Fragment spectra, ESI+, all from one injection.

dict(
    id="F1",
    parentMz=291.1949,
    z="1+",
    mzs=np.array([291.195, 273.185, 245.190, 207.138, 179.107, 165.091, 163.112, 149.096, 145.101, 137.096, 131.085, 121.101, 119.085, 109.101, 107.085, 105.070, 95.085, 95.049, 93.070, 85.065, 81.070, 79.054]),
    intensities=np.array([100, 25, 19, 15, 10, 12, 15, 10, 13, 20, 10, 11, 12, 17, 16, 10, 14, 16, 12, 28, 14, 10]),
    assignment=["C18H27O3+ (precursor)", "C18H25O2+ (loss of H2O)", "C17H25O+ (loss of CH2O2)", "C13H19O2+ (loss of C5H8O)", "C11H15O2+", "", "C11H15O+", "C10H13O+", "C11H13+", "C9H13O+", "C10H11+", "", "C9H11+", "C8H13+", "C8H11+", "C8H9+", "C7H11+", "", "C7H9+", "", "C6H9+", "C6H7+"]
)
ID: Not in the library, but it fragments like 1,7,7-Trimethyl-1,2,3,3a,5a,6,7,8-Octahydrocyclopenta[c]pentalene-4-Carboxylic Acid (CC1CCC2C(C(=O)O)=CC3CC(C)(C)CC132) offset by +56.0262 = +C3H4O. Formula C18H26O3, [M+H]+. The formula is firmer than the structure. Observed at 316 s.

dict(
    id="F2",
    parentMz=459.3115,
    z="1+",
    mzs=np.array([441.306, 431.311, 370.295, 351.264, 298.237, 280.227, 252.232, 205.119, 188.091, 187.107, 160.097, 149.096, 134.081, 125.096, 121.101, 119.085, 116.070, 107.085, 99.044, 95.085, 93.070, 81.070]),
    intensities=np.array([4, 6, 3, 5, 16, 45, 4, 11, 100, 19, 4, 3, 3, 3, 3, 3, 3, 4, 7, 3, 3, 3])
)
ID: Not annotated. Observed at 299 s.

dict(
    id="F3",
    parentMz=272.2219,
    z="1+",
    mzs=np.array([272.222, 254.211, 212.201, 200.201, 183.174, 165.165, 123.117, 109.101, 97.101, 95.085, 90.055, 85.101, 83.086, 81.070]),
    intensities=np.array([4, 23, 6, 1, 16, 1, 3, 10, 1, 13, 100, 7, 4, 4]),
    assignment=["C15H30NO3+ (precursor)", "", "", "", "C12H23O+ (loss of C3H7NO2)", "", "C9H15+", "C8H13+", "", "C7H11+", "C3H8NO2+", "C6H13+", "C6H11+", "C6H9+"]
)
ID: C15H29NO3, [M+H]+: CCCCCCCCCCCC(=O)NC(C)C(=O)O or an isomer (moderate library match). Could also be N-Dodecanoyl-N-methylglycine. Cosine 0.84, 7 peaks. Observed at 326 s.

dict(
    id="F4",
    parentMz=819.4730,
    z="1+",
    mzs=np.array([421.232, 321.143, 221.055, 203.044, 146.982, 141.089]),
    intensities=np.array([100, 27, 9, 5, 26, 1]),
    assignment=["C18H39NaO7P+", "C12H27NaO6P+", "C6H15NaO5P+", "", "", ""]
)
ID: Composition C36H78NaO14P2+; not identified further. (p = 0.99). Observed at 366 s.

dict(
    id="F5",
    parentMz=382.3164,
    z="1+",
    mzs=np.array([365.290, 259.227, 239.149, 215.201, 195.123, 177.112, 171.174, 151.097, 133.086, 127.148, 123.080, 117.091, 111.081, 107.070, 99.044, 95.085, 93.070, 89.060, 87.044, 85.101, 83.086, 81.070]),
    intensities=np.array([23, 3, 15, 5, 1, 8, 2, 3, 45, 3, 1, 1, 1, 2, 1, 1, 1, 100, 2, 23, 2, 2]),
    assignment=["C19H41O6+ (loss of NH3)", "", "C10H23O6+", "", "", "C8H17O4+", "", "", "C6H13O3+", "", "", "", "", "", "", "", "", "C4H9O2+", "", "C6H13+", "", ""]
)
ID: Likely formula C19H40O6 ([M+NH4]+, ion C19H44NO6+). (p = 1.00). Observed at 331 s.
Structure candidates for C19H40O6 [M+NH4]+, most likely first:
0.30 3,6,9,12,15-Pentaoxatetracosan-1-ol, CCCCCCCCCOCCOCCOCCOCCOCCO
0.05 CC(C)CCCCCCOCCOCCOCCOCCOCCO
0.03 CCCCCC(C)CCOCCOCCOCCOCCOCCO
0.62 other

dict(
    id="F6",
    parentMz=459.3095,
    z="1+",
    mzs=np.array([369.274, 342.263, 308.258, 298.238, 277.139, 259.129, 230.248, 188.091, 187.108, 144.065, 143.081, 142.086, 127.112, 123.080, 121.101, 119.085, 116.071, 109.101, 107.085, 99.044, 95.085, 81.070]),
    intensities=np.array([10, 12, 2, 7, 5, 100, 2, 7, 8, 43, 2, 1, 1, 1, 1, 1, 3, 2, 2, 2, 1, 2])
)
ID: Unassigned. Observed at 310 s.

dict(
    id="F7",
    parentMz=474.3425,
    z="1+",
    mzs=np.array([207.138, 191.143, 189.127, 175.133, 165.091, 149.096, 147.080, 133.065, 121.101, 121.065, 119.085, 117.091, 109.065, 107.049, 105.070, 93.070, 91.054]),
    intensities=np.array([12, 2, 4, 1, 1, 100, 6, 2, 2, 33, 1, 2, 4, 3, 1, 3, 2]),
    assignment=["C13H19O2+", "", "", "", "", "C10H13O+", "C10H11O+", "", "", "C8H9O+", "", "", "", "", "", "", ""]
)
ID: Level 4: C25H48NO7+. Observed at 358 s.

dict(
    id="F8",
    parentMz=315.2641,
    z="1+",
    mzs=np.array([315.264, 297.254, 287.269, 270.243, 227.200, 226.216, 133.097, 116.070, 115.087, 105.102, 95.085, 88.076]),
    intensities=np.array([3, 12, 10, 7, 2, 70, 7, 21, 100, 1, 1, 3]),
    assignment=["C17H35N2O3+ (precursor)", "C17H33N2O2+ (loss of H2O)", "C16H35N2O2+ (loss of CO)", "C16H32NO2+ (loss of CH3NO)", "", "C14H28NO+ (loss of C3H7NO2)", "C5H13N2O2+", "C5H10NO2+", "C5H11N2O+", "", "", ""]
)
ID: Likely formula C17H34N2O3 ([M+H]+, ion C17H35N2O3+). (p = 0.90). Observed at 303 s.

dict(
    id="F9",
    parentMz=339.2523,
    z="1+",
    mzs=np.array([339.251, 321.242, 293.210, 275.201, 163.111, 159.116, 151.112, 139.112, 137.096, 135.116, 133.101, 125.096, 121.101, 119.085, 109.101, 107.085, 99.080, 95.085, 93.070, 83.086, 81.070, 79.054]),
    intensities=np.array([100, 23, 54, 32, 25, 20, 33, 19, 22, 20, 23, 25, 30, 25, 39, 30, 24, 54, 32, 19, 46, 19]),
    assignment=["C20H35O4+ (precursor)", "C20H33O3+ (loss of H2O)", "C18H29O3+ (loss of C2H6O)", "C18H27O2+ (loss of C2H8O2)", "C11H15O+", "C12H15+", "C10H15O+", "C9H15O+", "C9H13O+", "C10H15+", "C10H13+", "", "", "C9H11+", "C8H13+", "C8H11+", "", "C7H11+", "C7H9+", "C6H11+", "C6H9+", "C6H7+"]
)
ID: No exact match. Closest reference: FA 18:2;O3 ([M+H-H2O]+ 311.2217), shifted by +28.0313 (+C2H4). Ion formula C20H35O4+. The link is tentative. Observed at 335 s.

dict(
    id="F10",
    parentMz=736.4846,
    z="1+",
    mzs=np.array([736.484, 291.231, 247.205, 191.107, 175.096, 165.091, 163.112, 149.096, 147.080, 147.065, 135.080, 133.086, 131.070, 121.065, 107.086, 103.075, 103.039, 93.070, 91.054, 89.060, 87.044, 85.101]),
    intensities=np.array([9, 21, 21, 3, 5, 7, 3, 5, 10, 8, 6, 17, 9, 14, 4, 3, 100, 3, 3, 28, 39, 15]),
    assignment=["C37H70NO13+ (precursor)", "C19H31O2+", "C17H27O+", "", "C8H15O4+", "C10H13O2+", "", "C10H13O+", "C10H11O+", "C6H11O4+", "", "C6H13O3+", "C6H11O3+", "C8H9O+", "", "", "C4H7O3+", "", "", "C4H9O2+", "C4H7O2+", "C6H13+"]
)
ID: Likely formula C37H66O13 ([M+NH4]+, ion C37H70NO13+). Likely class: Phenol ethers. (p = 0.97). Observed at 381 s.
Structure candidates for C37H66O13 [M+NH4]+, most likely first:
0.45 CCCCCCCCCc1ccc(OCCOCCOCCOCCOCCOCCOCCOCCOCCOCCOCC(=O)O)cc1
0.07 CCC(C)CCC(CC)c1ccc(OCCOCCOCCOCCOCCOCCOCCOCCOCCOCCOCC(=O)O)cc1
0.48 other

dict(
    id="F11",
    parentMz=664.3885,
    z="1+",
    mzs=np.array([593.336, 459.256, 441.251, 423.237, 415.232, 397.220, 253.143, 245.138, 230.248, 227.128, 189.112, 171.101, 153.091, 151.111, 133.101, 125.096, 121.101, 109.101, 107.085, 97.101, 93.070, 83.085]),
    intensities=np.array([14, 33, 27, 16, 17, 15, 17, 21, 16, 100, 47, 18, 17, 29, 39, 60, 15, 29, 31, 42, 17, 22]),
    assignment=["", "", "", "", "C21H35O8+", "C21H33O7+", "C14H21O4+", "C12H21O5+", "C14H32NO+", "C12H19O4+", "C9H17O4+", "C9H15O3+", "C9H13O2+", "C10H15O+", "C10H13+", "", "", "C8H13+", "C8H11+", "C7H13+", "C7H9+", "C6H11+"]
)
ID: Likely formula C32H54O13 ([M+NH4]+, ion C32H58NO13+). (p = 0.98). Observed at 303 s.

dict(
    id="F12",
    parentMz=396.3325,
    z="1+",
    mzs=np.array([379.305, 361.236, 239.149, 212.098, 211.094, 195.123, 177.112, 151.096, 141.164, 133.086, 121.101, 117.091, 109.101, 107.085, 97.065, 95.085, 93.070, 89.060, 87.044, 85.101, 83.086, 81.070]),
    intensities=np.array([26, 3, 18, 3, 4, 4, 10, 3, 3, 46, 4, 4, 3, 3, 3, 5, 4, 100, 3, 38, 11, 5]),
    assignment=["C20H43O6+ (loss of NH3)", "", "C10H23O6+", "", "", "C8H19O5+", "C8H17O4+", "", "", "C6H13O3+", "", "", "", "", "", "C7H11+", "", "C4H9O2+", "", "C6H13+", "C6H11+", "C6H9+"]
)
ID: Likely formula C20H42O6 ([M+NH4]+, ion C20H46NO6+). (p = 0.94). Observed at 342 s.
Structure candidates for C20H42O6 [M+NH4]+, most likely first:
0.52 2-[2-[2-[2-(2-decoxyethoxy)ethoxy]ethoxy]ethoxy]ethanol, CCCCCCCCCCOCCOCCOCCOCCOCCO
0.06 CCCCC(C)CCCCOCCOCCOCCOCCOCCO
0.05 CCCCCCC(C)CCOCCOCCOCCOCCOCCO
0.04 CC(C)CCCCCCCOCCOCCOCCOCCOCCO
0.04 CCCCCC(C)CCCOCCOCCOCCOCCOCCO
0.29 other

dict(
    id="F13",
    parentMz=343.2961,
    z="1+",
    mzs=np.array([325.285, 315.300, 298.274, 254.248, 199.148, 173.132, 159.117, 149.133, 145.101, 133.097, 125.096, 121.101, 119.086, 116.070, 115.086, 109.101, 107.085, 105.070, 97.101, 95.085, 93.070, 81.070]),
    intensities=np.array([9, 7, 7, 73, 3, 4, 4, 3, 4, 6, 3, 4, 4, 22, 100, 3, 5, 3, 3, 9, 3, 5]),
    assignment=["C19H37N2O2+ (loss of H2O)", "C18H39N2O2+ (loss of CO)", "C18H36NO2+ (loss of CH3NO)", "C16H32NO+ (loss of C3H7NO2)", "", "", "", "", "C11H13+", "C5H13N2O2+", "", "", "C9H11+", "C5H10NO2+", "C5H11N2O+", "", "C8H11+", "", "", "C7H11+", "", "C6H9+"]
)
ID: Composition C19H39N2O3+; not identified further. (p = 0.99). Observed at 344 s.

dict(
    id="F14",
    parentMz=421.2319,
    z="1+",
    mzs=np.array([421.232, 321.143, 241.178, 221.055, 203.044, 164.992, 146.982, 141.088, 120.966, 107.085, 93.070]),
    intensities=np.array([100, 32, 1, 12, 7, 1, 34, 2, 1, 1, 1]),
    assignment=["C18H39NaO7P+ (precursor)", "C12H27NaO6P+", "", "C6H15NaO5P+", "C6H13NaO4P+", "", "C2H5NaO4P+", "C6H14NaO2+", "", "", ""]
)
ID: Composition C18H39NaO7P+; not identified further. Likely class: Organic phosphoric acids and derivatives. (p = 1.00). Observed at 367 s.

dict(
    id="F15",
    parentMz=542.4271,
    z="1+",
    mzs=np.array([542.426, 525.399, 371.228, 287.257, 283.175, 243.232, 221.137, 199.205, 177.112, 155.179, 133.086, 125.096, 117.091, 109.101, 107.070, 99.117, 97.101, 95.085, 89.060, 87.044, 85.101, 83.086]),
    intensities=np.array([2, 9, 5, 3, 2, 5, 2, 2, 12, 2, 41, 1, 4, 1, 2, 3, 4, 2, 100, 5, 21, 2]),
    assignment=["C27H60NO9+ (precursor)", "C27H57O9+ (loss of NH3)", "C16H35O9+", "", "", "C15H31O2+", "", "", "C8H17O4+", "", "C6H13O3+", "", "C6H13O2+", "", "", "", "", "", "C4H9O2+", "C4H7O2+", "C6H13+", ""]
)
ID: Likely formula C27H56O9 ([M+NH4]+, ion C27H60NO9+). (p = 0.96). Observed at 374 s.

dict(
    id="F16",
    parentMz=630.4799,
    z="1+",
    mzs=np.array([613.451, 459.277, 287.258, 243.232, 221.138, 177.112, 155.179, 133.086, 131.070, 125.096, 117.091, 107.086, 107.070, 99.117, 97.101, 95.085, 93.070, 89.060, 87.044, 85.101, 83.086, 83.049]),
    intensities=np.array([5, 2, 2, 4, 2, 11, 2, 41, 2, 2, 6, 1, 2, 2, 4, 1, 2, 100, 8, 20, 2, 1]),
    assignment=["C31H65O11+ (loss of NH3)", "", "C17H35O3+", "C15H31O2+", "C10H21O5+", "C8H17O4+", "", "C6H13O3+", "C6H11O3+", "", "C6H13O2+", "", "C4H11O3+", "C7H15+", "C7H13+", "", "", "C4H9O2+", "C4H7O2+", "C6H13+", "C6H11+", ""]
)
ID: Level 3: related to the [M+NH4]+ ion of Polidocanol, CCCCCCCCCCCCOCCOCCOCCOCCOCCOCCOCCOCCOCCO, with +CH2O (+30.0106 Da). That gives C31H64O11 ([M+NH4]+). The link is tentative. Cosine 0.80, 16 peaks. Observed at 372 s.

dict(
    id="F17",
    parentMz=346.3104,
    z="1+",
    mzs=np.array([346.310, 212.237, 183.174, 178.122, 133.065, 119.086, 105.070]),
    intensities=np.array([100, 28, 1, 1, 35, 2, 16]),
    assignment=["C23H40NO+ (precursor)", "C14H30N+", "", "", "C9H9O+", "C9H11+", "C8H9+"]
)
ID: Likely formula C23H40NO ([M]+, ion C23H40NO+). (p = 0.78). Observed at 332 s.
Structure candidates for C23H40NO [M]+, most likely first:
0.18 CCCCCCCCCCCC[N+](C)(C)Cc1ccc(C(C)=O)cc1 (in silico)
0.82 other

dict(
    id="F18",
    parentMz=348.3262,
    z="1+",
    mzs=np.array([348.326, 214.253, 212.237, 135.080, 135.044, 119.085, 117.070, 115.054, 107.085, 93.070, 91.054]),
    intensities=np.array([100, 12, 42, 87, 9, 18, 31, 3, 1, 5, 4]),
    assignment=["C23H42NO+ (precursor)", "C14H32N+", "C14H30N+", "", "", "C9H11+", "C9H9+", "", "", "C7H9+", "C7H7+"]
)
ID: Composition C23H42NO+; not identified further. (p = 1.00). Observed at 321 s.
Structure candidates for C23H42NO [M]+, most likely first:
0.15 dodecyl-[[2-(1-hydroxyethyl)phenyl]methyl]-dimethylazanium, CCCCCCCCCCCC[N+](C)(C)Cc1ccccc1C(C)O
0.05 CCCCCCCCCCCC[N+](C)(C)C(C)C(O)c1ccccc1
0.80 other

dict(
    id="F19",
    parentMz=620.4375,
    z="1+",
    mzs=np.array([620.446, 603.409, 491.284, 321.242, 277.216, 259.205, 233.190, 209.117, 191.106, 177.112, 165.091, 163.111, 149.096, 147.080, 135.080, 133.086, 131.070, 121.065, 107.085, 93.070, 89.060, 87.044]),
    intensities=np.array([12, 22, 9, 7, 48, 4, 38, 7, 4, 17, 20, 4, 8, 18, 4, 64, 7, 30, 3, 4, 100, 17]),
    assignment=["", "C32H59O10+ (loss of NH3)", "C24H43O10+", "C20H33O3+", "C18H29O2+", "C18H27O+", "C16H25O+", "C12H17O3+", "C12H15O2+", "C8H17O4+", "C10H13O2+", "C11H15O+", "C10H13O+", "C10H11O+", "", "C6H13O3+", "C6H11O3+", "C8H9O+", "", "C7H9+", "C4H9O2+", "C4H7O2+"]
)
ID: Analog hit: Nonoxynol-9 | CCCCCCCCCc1ccc(OCCOCCOCCOCCOCCOCCOCCOCCOCCO)cc1 | [M+NH4]+ | delta -14.0157 | -CH2. That gives C32H58O10 ([M+NH4]+). Likely change: one CH2 fewer (demethylated form or lower homolog). The link is tentative. Observed at 360 s.

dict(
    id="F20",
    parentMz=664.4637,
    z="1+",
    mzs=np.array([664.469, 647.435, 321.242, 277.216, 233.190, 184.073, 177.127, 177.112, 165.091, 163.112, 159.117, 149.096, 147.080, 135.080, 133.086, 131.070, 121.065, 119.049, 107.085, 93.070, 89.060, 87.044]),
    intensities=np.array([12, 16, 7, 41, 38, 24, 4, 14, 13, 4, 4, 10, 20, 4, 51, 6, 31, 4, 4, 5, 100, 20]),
    assignment=["C34H66NO11+ (precursor)", "C34H63O11+ (loss of NH3)", "C20H33O3+", "C18H29O2+", "C16H25O+", "C9H12O4+•", "C12H17O+", "C8H17O4+", "C10H13O2+", "C11H15O+", "C12H15+", "C10H13O+", "C10H11O+", "", "C6H13O3+", "C6H11O3+", "C8H9O+", "", "", "C7H9+", "C4H9O2+", "C4H7O2+"]
)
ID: Likely formula C34H62O11 ([M+NH4]+, ion C34H66NO11+). (p = 0.97). Observed at 360 s.
Structure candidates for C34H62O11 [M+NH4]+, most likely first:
0.48 Oxtoxynol-10, CC(C)(C)CC(C)(C)c1ccc(OCCOCCOCCOCCOCCOCCOCCOCCOCCOCCO)cc1
0.10 CCCCCCCCc1ccc(OCCOCCOCCOCCOCCOCCOCCOCCOCCOCCO)cc1
0.42 other

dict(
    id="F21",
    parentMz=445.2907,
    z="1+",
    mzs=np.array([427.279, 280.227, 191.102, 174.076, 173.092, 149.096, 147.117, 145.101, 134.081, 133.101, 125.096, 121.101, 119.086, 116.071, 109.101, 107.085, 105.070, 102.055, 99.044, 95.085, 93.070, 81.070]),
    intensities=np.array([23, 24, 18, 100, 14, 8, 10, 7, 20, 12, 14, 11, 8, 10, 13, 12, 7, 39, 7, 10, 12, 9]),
    assignment=["C22H39N2O6+ (loss of H2O)", "C17H30NO2+", "C7H15N2O4+", "C7H12NO4+", "C7H13N2O3+", "C10H13O+", "C11H15+", "C11H13+", "C5H12NO3+", "C10H13+", "", "", "C9H11+", "C5H10NO2+", "C8H13+", "C8H11+", "C8H9+", "C4H8NO2+", "C5H7O2+", "C7H11+", "C7H9+", "C6H9+"]
)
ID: Likely formula C22H40N2O7 ([M+H]+, ion C22H41N2O7+). (p = 0.85). Observed at 290 s.

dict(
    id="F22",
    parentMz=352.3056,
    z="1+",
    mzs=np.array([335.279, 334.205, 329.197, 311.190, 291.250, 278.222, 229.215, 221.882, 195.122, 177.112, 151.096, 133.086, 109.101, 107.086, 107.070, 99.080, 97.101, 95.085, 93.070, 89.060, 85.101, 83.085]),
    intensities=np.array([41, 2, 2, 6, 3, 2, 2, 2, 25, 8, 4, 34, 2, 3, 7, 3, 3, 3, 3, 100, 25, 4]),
    assignment=["C18H39O5+ (loss of NH3)", "", "", "", "", "", "", "", "C8H19O5+", "", "", "", "", "", "C4H11O3+", "", "", "", "", "", "C6H13+", ""]
)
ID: Likely formula C18H38O5 ([M+NH4]+, ion C18H42NO5+). Likely class: Organooxygen compounds. (p = 0.98). Observed at 354 s.
Structure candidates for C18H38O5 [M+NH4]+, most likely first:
0.37 2-[2-[2-(2-decoxyethoxy)ethoxy]ethoxy]ethanol, CCCCCCCCCCOCCOCCOCCOCCO
0.05 2-[2-[2-[2-(8-methylnonoxy)ethoxy]ethoxy]ethoxy]ethanol, CC(C)CCCCCCCOCCOCCOCCOCCO
0.58 other

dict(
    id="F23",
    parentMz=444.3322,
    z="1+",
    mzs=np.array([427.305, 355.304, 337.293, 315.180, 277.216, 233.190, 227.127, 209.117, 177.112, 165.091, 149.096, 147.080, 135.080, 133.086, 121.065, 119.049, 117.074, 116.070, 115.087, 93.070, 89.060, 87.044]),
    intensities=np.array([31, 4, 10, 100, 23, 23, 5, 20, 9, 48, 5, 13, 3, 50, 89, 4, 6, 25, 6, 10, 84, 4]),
    assignment=["C24H43O6+ (loss of NH3)", "", "", "C16H27O6+", "", "C16H25O+", "C12H19O4+", "C12H17O3+", "", "C10H13O2+", "C10H13O+", "C10H11O+", "", "", "C8H9O+", "", "", "", "", "C7H9+", "", ""]
)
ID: Composition C24H46NO6+; not identified further. (p = 1.00). Observed at 363 s.

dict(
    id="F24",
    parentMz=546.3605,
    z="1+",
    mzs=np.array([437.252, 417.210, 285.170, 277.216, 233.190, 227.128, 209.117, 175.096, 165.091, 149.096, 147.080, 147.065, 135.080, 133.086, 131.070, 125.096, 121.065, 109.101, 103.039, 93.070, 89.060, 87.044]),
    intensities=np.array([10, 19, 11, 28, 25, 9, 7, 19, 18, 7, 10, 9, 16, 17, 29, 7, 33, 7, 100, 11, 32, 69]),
    assignment=["", "C20H33O9+", "C15H25O5+", "C18H29O2+", "C16H25O+", "C12H19O4+", "C12H17O3+", "C8H15O4+", "C10H13O2+", "C10H13O+", "C10H11O+", "C6H11O4+", "", "C6H13O3+", "C6H11O3+", "", "C8H9O+", "C8H13+", "C4H7O3+", "C7H9+", "C4H9O2+", "C4H7O2+"]
)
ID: Likely formula C28H48O9 ([M+NH4]+, ion C28H52NO9+). (p = 0.98). Observed at 362 s.
Structure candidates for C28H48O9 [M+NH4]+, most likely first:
0.22 CC(C)(C)CC(C)(C)c1ccc(OCCOCCOCCOCCOCCOCCOCC(=O)O)cc1 (in silico)
0.06 CCCCCCCCc1ccc(OCCOCCOCCOCCOCCOCCOCC(=O)O)cc1
0.72 other

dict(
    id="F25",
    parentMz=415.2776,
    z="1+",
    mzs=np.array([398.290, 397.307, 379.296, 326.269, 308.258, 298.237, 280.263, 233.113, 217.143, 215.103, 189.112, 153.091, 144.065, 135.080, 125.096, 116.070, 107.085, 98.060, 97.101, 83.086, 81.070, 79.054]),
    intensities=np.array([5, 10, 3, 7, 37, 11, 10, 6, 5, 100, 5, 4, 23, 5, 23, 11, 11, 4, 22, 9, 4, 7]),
    assignment=["", "", "", "C19H36NO3+ (loss of C2H3NO3)", "C19H34NO2+", "C17H32NO3+", "C18H34NO+", "C9H17N2O5+", "C11H21O4+", "C9H15N2O4+", "C9H17O4+", "C9H13O2+", "C6H10NO3+", "", "", "C5H10NO2+", "C8H11+", "", "C7H13+", "C6H11+", "C6H9+", "C6H7+"]
)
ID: Likely formula C21H38N2O6 ([M+H]+, ion C21H39N2O6+). (p = 0.98). Observed at 305 s.

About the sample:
Organism listed for the study: Homo sapiens
Instrument: Q Exactive
Material: surface swab
Extract: ethanol
Setting: house
Data set: Homechem LCMS data
